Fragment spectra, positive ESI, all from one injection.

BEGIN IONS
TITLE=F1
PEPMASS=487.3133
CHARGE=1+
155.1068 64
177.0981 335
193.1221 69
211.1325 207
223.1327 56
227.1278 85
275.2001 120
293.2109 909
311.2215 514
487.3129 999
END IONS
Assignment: Unknown. Retention time: 306 s.

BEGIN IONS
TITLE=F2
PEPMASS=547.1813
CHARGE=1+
337.1068 744 C20H17O5+
349.1065 587 C21H17O5+ (C6H14O7 lost)
379.1174 363 C22H19O6+ (C5H12O6 lost)
391.1168 999
403.1169 863 C24H19O6+ (C3H12O6 lost)
415.1393 750 C22H23O8+ (C5H8O4 lost)
433.1275 685 C25H21O7+ (C2H10O5 lost)
451.1386 461 C25H23O8+ (C2H8O4 lost)
469.1488 437 C25H25O9+ (C2H6O3 lost)
481.1494 471 C26H25O9+ (CH6O3 lost)
END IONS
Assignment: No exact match. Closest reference: 1-[2,4,6-Trihydroxy-3,5-bis(beta-D-glucopyranosyl)phenyl]-3-phenyl-1-propanone, O=C(CCc1ccccc1)c1c(O)c(C2OC(CO)C(O)C(O)C2O)c(O)c(C2OC(CO)C(O)C(O)C2O)c1O ([M+H-H2O]+ 565.1916), shifted by -18.0106 (-H2O). That gives C27H31O12+. The link is tentative. Retention time: 309 s.

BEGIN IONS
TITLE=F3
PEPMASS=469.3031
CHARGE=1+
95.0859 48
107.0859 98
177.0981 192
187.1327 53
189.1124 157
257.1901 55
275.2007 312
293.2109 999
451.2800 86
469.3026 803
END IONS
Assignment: Unknown. Retention time: 311 s.

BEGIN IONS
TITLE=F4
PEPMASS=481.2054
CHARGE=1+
233.1512 88 C13H22NaO2+
271.0428 46 C9H12NaO8+
301.0345 30
319.0439 87
339.0508 36
395.2039 88 C19H32NaO7+ (C3H2O3 lost)
431.0751 67
437.2148 401 C21H34NaO8+ (CO2 lost)
463.1026 44
481.2045 999 C22H34NaO10+ precursor
END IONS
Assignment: C22H34NaO10+; most likely C22H34O10 as [M+Na]+. No structure assigned. (p = 0.91). Retention time: 313 s.
Chance of each structure for C22H34O10 [M+Na]+: 0.35 CC1=CC(=O)CC(C)(C)C1CCC(C)OC1OC(COC(=O)CC(=O)O)C(O)C(O)C1O; 0.65 not listed

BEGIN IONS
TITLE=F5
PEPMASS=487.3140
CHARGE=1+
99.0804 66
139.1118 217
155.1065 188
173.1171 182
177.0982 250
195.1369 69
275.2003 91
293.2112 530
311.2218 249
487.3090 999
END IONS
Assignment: No annotation. Retention time: 317 s.

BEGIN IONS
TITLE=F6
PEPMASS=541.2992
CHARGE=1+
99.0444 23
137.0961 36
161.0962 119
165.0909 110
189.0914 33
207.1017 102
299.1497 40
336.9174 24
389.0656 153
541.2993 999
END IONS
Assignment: No confident match or formula. Retention time: 317 s.

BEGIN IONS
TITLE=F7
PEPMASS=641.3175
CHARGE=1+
85.0290 292 C4H5O2+
103.0394 349 C4H7O3+
127.0390 622 C6H7O3+
145.0495 584 C6H9O4+
163.0602 488 C6H11O5+
243.2101 117 C18H27+
253.1948 185 C19H25+
271.2055 887 C19H27O+
299.2007 999 C20H27O2+
317.2112 376 C20H29O3+
END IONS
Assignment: C32H49O13+; most likely C32H48O13 as [M+H]+. No structure assigned. (p = 0.85). Retention time: 321 s.

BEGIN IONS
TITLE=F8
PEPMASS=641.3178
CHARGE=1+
85.0289 337 C4H5O2+
103.0394 407 C4H7O3+
127.0392 679 C6H7O3+
145.0495 617 C6H9O4+
163.0601 586 C6H11O5+
253.1943 143 C19H25+
271.2055 896 C19H27O+
299.2007 999 C20H27O2+
307.1015 151 C12H19O9+
317.2115 302 C20H29O3+
END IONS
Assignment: C32H49O13+; most likely C32H48O13 as [M+H]+. No structure assigned. (p = 0.85). Retention time: 322 s.

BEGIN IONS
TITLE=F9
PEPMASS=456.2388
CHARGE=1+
72.0815 42 C4H10N+
86.0970 30 C5H12N+
95.0860 27 C7H11+
240.1070 21
281.0802 29 C17H13O4+ (C9H21NO2 lost)
316.9357 22
367.2835 20
384.1815 353 C22H26NO5+ (C4H8O lost)
438.2298 129 C26H32NO5+ (H2O lost)
456.2378 999 C26H34NO6+ precursor
END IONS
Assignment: Best formula C26H33NO6 as [M+H]+; not identified further. Retention time: 324 s.

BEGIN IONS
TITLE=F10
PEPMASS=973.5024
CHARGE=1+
85.0290 295 C4H5O2+
141.0182 851 C6H5O4+
159.0289 360 C6H7O5+
177.0389 125 C6H9O6+
201.1639 139 C15H21+
203.1803 156 C15H23+
217.1943 152 C16H25+
405.3521 177 C30H45+
423.3615 999 C30H47O+
441.3706 146 C30H49O2+
END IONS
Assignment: C48H77O20+; most likely C48H76O20 as [M+H]+. No structure assigned. (p = 0.95). Retention time: 325 s.

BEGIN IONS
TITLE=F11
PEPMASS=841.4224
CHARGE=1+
85.0289 174 C4H5O2+
141.0181 483 C6H5O4+
187.1476 187 C14H19+
205.1588 184 C14H21O+
213.1636 171 C16H21+
409.2727 348 C27H37O3+
437.3043 435 C29H41O3+
449.3051 999 C30H41O3+
467.3155 877 C30H43O4+
485.3246 397 C30H45O5+
END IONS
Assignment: C42H65O17+; most likely C42H64O17 as [M+H]+. No structure assigned. (p = 0.98). Retention time: 330 s.
Chance of each structure for C42H64O17 [M+H]+: 0.10 CC1(C(=O)O)CC(=O)C2(C)CCC3(C)C(=CC(O)C4C5(C)CCC(OC6OC(C(=O)O)C(O)C(O)C6OC6OC(CO)C(O)C(O)C6O)C(C)(CO)C5CCC43C)C2C1; 0.90 not listed

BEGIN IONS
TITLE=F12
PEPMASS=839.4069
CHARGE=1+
141.0183 40 C6H5O4+
259.1320 24
447.2869 20
453.2983 44 C29H41O4+
465.2996 314 C30H41O4+
483.3103 999 C30H43O5+
501.3206 328 C30H45O6+
641.3307 63 C36H49O10+ (C6H14O7 lost)
659.3420 22
END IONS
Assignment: The ion is C42H63O17+. (p = 0.94). Retention time: 331 s.

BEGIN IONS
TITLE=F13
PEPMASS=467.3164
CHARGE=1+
111.0807 146 C7H11O+
121.1014 144 C9H13+
147.1168 155 C11H15+
159.1167 203 C12H15+
161.1323 146 C12H17+
173.1324 171 C13H17+
187.1480 145 C14H19+
437.3049 152 C29H41O3+ (CH2O lost)
449.3050 635 C30H41O3+ (H2O lost)
467.3168 999 C30H43O4+ precursor
END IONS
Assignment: The ion is C30H43O4+. May be an in-source fragment. (p = 1.00). Retention time: 331 s.

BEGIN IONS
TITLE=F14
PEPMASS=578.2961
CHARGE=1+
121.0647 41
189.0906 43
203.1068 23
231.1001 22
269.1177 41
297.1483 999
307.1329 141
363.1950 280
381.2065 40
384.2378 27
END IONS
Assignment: Unknown. Retention time: 331 s.

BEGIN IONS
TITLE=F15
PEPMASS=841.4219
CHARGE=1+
141.0182 436 C6H5O4+
163.0602 150 C6H11O5+
187.1481 172 C14H19+
205.1590 151 C14H21O+
213.1639 145 C16H21+
409.2738 324 C27H37O3+
437.3043 304 C29H41O3+
449.3046 994 C30H41O3+
467.3153 999 C30H43O4+
485.3255 347 C30H45O5+
END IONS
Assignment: C42H65O17+; most likely C42H64O17 as [M+H]+. No structure assigned. (p = 0.98). Retention time: 332 s.
Chance of each structure for C42H64O17 [M+H]+: 0.10 CC1(C(=O)O)CC(=O)C2(C)CCC3(C)C(=CC(O)C4C5(C)CCC(OC6OC(C(=O)O)C(O)C(O)C6OC6OC(CO)C(O)C(O)C6O)C(C)(CO)C5CCC43C)C2C1; 0.90 not listed

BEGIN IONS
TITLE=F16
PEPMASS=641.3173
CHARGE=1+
85.0290 268 C4H5O2+
103.0392 342 C4H7O3+
127.0390 457 C6H7O3+
145.0496 523 C6H9O4+
163.0598 421 C6H11O5+
253.1940 92 C19H25+
271.2053 747 C19H27O+
299.2002 999 C20H27O2+
307.1022 109 C12H19O9+
317.2107 362 C20H29O3+
END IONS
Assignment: C32H49O13+; most likely C32H48O13 as [M+H]+. No structure assigned. (p = 0.85). Retention time: 333 s.

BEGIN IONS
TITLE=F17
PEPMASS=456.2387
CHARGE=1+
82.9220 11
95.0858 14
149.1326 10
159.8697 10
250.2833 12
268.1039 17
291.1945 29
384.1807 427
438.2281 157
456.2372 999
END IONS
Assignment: No confident match or formula. Retention time: 335 s.

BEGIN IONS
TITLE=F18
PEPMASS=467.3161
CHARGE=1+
95.0861 142 C7H11+
107.0858 133 C8H11+
109.1016 131 C8H13+
121.1014 123 C9H13+
175.1484 110 C13H19+
187.1487 110 C14H19+
421.3121 110 C29H41O2+ (CH2O2 lost)
431.2963 139 C30H39O2+ (2 H2O lost)
449.3051 498 C30H41O3+ (H2O lost)
467.3176 999 C30H43O4+ precursor
END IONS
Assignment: The ion is C30H43O4+. (p = 1.00). Retention time: 336 s.

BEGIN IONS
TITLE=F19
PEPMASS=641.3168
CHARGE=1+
85.0289 393 C4H5O2+
103.0393 444 C4H7O3+
127.0390 593 C6H7O3+
145.0495 651 C6H9O4+
163.0600 579 C6H11O5+
253.1951 271 C19H25+
271.2055 870 C19H27O+
299.2005 999 C20H27O2+
307.1013 132 C12H19O9+
317.2108 311 C20H29O3+
END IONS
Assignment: The ion is C32H49O13+. (p = 1.00). Retention time: 338 s.

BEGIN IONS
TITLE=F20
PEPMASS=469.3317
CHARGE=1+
95.0861 76 C7H11+
109.1014 89 C8H13+
135.1173 84 C10H15+
161.1328 94 C12H17+
354.1415 330
405.3142 115 C29H41O+ (CH2O2 + H2O lost)
423.3257 170 C29H43O2+ (CH2O2 lost)
433.3120 112 C30H41O2+ (2 H2O lost)
451.3214 440 C30H43O3+ (H2O lost)
469.3339 999 C30H45O4+ precursor
END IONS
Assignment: The ion is C30H45O4+. Class: Prenol lipids. (p = 1.00). Retention time: 340 s.

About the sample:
Organism or sample type: Glycyrrhiza lepidota
Instrument: Orbitrap Fusion
Study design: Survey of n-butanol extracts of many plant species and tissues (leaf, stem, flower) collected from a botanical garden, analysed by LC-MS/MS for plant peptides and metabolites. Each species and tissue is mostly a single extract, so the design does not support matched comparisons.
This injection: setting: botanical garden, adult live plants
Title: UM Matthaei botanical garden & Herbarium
Keywords: Plant peptides
Repository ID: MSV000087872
